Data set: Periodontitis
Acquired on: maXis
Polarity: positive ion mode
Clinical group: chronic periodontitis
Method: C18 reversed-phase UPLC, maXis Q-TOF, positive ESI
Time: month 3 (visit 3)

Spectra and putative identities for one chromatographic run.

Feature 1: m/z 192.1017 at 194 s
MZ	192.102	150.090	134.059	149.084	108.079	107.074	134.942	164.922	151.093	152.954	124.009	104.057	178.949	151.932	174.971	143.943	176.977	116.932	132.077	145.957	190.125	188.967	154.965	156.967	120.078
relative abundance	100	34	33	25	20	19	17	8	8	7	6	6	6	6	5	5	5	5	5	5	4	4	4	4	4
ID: The ion is C11H14NO2+. Estimated probability 0.95.

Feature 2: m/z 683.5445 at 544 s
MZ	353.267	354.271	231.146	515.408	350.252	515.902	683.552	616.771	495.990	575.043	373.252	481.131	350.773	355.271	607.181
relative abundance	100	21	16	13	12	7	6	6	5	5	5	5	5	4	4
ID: The ion is C38H76NaO8+. Estimated probability 0.99.

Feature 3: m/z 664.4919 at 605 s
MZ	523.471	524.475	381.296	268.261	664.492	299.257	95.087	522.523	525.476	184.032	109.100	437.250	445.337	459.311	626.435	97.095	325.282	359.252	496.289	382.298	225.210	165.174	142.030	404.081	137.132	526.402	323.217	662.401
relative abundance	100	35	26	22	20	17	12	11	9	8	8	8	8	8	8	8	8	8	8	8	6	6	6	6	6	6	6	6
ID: [M+H]+ of PE 30:0, C35H70NO8P (rule-based lipid annotation).

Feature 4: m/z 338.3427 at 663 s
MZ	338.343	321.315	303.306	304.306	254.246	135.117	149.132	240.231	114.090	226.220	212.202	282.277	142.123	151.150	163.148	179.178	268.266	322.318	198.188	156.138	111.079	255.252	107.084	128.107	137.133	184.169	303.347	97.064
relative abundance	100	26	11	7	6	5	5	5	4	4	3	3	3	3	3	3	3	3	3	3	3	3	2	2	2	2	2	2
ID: Tentative: FA 22:1 amide (C22H43NO, [M+H]+). Double-bond position and branching are not determined.

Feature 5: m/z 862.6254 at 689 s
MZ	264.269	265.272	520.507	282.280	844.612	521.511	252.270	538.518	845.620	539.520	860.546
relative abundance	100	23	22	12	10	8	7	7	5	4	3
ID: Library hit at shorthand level: Hex2Cer 18:1;O2/16:0 | C46H87NO13 | [M+H]+.
